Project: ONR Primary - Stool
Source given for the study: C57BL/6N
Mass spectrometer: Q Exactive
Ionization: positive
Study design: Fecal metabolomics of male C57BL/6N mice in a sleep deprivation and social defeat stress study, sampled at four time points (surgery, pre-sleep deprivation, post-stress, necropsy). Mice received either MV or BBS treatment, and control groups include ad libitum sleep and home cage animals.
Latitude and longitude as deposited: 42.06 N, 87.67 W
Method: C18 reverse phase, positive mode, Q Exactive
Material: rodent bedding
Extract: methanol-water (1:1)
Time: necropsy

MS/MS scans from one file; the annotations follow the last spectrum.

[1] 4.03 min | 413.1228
147.044 166 C9H7O2+
151.039 999 C8H7O3+
152.043 51
177.054 23
221.081 12
263.091 103 C14H15O5+
413.122 46 C22H21O8+ (precursor)
[2] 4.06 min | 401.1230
54.003 20
55.046 24
77.967 24
77.986 25
103.054 126 C8H7+
131.049 219 C9H7O+
148.052 32
151.039 144 C8H7O3+
163.075 213 C10H11O2+
167.070 119 C9H11O3+
191.070 999 C11H11O3+
192.074 48
271.947 36
[3] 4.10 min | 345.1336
131.049 185 C9H7O+
191.070 188 C11H11O3+
210.067 35
225.091 93 C15H13O2+
253.085 68 C16H13O3+
267.101 85 C17H15O3+
281.080 52 C17H13O4+
284.102 37
285.112 113 C17H17O4+
295.096 174 C18H15O4+
299.092 64 C17H15O5+
313.106 999 C18H17O5+
314.112 183
345.132 171 C19H21O6+ (precursor)
[4] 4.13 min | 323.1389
135.044 51 C8H7O2+
144.081 443 C10H10N+
145.028 52 C9H5O2+
161.107 71 C10H13N2+
163.039 999 C9H7O3+
235.076 62 C16H11O2+
263.072 46
270.962 35
314.301 35
[5] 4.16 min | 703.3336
72.081 103 C4H10N+
107.945 73
145.028 140 C9H5O2+
177.055 999 C10H9O3+
201.055 116 C12H9O3+
206.093 86 C10H12N3O2+
318.804 75
323.093 107 C20H11N4O+
378.268 83
422.161 87 C24H24NO6+
439.186 328 C24H27N2O6+
536.756 78
582.877 72
589.866 75
[6] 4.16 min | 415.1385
100.050 47
107.049 286 C7H7O+
125.060 48 C7H9O2+
145.029 259 C9H5O2+
167.070 999 C9H11O3+
177.055 630 C10H9O3+
178.058 67
181.049 535 C9H9O4+
201.055 257 C12H9O3+
205.086 77 C12H13O3+
220.096 67
233.080 166 C13H13O4+
387.144 230 C21H23O7+
415.138 78 C22H23O8+ (precursor)
[7] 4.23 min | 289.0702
90.977 19
109.029 17
201.054 999 C12H9O3+
202.058 74
215.070 22
229.050 297 C13H9O4+
231.066 46
243.066 23
247.060 26
257.044 327 C14H9O5+
271.058 30
275.055 584 C14H11O6+
276.059 52
289.071 352 C15H13O6+ (precursor)
[8] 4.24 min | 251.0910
73.019 42
126.889 49
127.054 48 C10H7+
145.028 442 C9H5O2+
145.065 53 C10H9O+
177.055 999 C10H9O3+
178.057 61
251.091 700 C13H15O5+ (precursor)
[9] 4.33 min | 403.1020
256.074 64
284.069 69
299.054 999 C16H11O6+
300.058 76
312.062 235 C17H12O6+•
324.773 66
329.065 140 C17H13O7+
330.073 247 C17H14O7+•
373.095 71
403.101 495 C20H19O9+ (precursor)
[10] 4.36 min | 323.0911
115.843 18
137.060 28 C8H9O2+
173.843 22
179.848 19
235.075 187 C16H11O2+
263.070 229 C17H11O3+
264.077 33 C17H12O3+•
277.086 47 C18H13O3+
280.072 92 C17H12O4+•
291.065 266 C18H11O4+
295.096 182 C18H15O4+
308.068 95 C18H12O5+•
323.091 999 C19H15O5+ (precursor)
[11] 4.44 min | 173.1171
55.055 55 C4H7+
59.050 63 C3H7O+
67.055 942 C5H7+
81.070 111 C6H9+
83.086 79 C6H11+
91.054 39
95.085 46 C7H11+
109.101 999 C8H13+
110.105 50
119.085 53 C9H11+
122.019 38
150.014 47
155.107 35
173.117 65 C9H17O3+ (precursor)
[12] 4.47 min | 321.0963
143.049 46 C10H7O+
160.052 39
161.060 999 C10H9O2+
162.063 37
175.075 282 C11H11O2+
177.055 46 C10H9O3+
201.054 417 C12H9O3+
205.049 244 C11H9O4+
219.064 38
229.050 118 C13H9O4+
247.060 236 C13H11O5+
277.107 77 C15H17O5+
303.085 109 C16H15O6+
321.097 91 C16H17O7+ (precursor)

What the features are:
1 (413.1228): Formula only (level 4): ion C22H21O8+; adduct uncertain.
2 (401.1230): Likely formula C21H20O8 ([M+H]+, ion C21H21O8+).
3 (345.1336): Composition C19H21O6+; not identified further.
4 (323.1389): Likely formula C19H18N2O3 ([M+H]+, ion C19H19N2O3+).
Candidates for C19H18N2O3 [M+H]+, with the chance of each: O=C(C=Cc1ccc(O)c(O)c1)NCCc1c[nH]c2ccccc12: 24%; O=C(C=Cc1ccc(O)c(O)c1)NCCc1cc2ccccc2[nH]1: 8%; not listed: 68%
5 (703.3336): Likely formula C38H46N4O9 ([M+H]+, ion C38H47N4O9+).
6 (415.1385): Composition C22H23O8+; not identified further.
Candidates for C22H22O8 [M+H]+, with the chance of each: COc1cc(C=C(C=O)C(C=O)=Cc2cc(OC)c(O)c(OC)c2)cc(OC)c1O: 25%; not listed: 75%
7 (289.0702): Likely formula C15H12O6 ([M+H]+, ion C15H13O6+).
8 (251.0910): Composition C13H15O5+; not identified further. Class: Cinnamic acids and derivatives.
Candidates, with the chance of each: COc1cc(C=CC(=O)OCC2CO2)ccc1O as [M+H]+: 17%; 1-feruloyl-glycerol, COc1cc(C=CC(=O)OCC(O)CO)ccc1O as [M+H-H2O]+: 16%; not listed: 67%
9 (403.1020): Likely formula C20H18O9 ([M+H]+, ion C20H19O9+).
10 (323.0911): Composition C19H15O5+; not identified further.
11 (173.1171): Composition C9H17O3+; not identified further.
12 (321.0963): Composition C16H17O7+; not identified further.
